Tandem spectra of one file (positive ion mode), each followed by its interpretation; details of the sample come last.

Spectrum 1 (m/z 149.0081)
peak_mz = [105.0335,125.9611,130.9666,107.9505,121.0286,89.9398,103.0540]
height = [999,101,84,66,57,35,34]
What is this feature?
Unassigned. Elutes at 0.5 min.

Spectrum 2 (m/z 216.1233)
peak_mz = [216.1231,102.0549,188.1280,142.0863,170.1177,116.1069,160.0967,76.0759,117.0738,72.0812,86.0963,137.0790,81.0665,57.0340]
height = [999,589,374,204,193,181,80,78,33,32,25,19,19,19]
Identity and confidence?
The ion is C10H18NO4+. Likely class: Carboxylic acids and derivatives. Estimated probability 0.99. Elutes at 0.5 min.
Annotated peaks: m/z 216.1231 C10H18NO4+ precursor | m/z 188.1280 C9H18NO3+ loss of CO | m/z 170.1177 C9H16NO2+ loss of CH2O2 | m/z 160.0967 C7H14NO3+ loss of C3H4O | m/z 142.0863 C7H12NO2+ loss of C3H6O2 | m/z 116.1069 C6H14NO+ | m/z 102.0549 C4H8NO2+ | m/z 86.0963 C5H12N+ | m/z 76.0759 C3H10NO+ | m/z 72.0812 C4H10N+

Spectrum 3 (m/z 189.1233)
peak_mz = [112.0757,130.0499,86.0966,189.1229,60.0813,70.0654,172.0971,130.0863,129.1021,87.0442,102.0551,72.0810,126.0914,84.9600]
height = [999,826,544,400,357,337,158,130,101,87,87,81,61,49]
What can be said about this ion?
The ion is C8H17N2O3+. Estimated probability 1.00. Elutes at 0.5 min.
Annotated peaks: m/z 189.1229 C8H17N2O3+ precursor | m/z 172.0971 C8H14NO3+ loss of NH3 | m/z 130.0863 C6H12NO2+ loss of C2H5NO | m/z 130.0499 C5H8NO3+ loss of C3H9N | m/z 129.1021 C6H13N2O+ loss of C2H4O2 | m/z 126.0914 C7H12NO+ loss of CH5NO2 | m/z 112.0757 C6H10NO+ loss of C2H7NO2 | m/z 102.0551 C4H8NO2+ loss of C4H9NO | m/z 87.0442 C4H7O2+ | m/z 86.0966 C5H12N+ | m/z 72.0810 C4H10N+ | m/z 70.0654 C4H8N+ | m/z 60.0813 C3H10N+

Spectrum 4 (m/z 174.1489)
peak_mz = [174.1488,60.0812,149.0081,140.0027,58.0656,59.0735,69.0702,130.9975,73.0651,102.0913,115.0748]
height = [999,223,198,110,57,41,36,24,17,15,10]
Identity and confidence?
The ion is C9H20NO2+. Estimated probability 0.99. Elutes at 0.4 min.
Annotated peaks: m/z 174.1488 C9H20NO2+ precursor | m/z 115.0748 C6H11O2+ loss of C3H9N | m/z 102.0913 C5H12NO+ loss of C4H8O | m/z 73.0651 C4H9O+ | m/z 69.0702 C5H9+ | m/z 60.0812 C3H10N+ | m/z 58.0656 C3H8N+

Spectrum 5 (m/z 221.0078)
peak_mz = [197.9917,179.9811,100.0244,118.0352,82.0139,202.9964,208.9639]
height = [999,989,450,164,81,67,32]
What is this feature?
No annotation. Elutes at 0.4 min.

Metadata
Source given for the study: environmental samples
Acquired on: Q Exactive
Preparation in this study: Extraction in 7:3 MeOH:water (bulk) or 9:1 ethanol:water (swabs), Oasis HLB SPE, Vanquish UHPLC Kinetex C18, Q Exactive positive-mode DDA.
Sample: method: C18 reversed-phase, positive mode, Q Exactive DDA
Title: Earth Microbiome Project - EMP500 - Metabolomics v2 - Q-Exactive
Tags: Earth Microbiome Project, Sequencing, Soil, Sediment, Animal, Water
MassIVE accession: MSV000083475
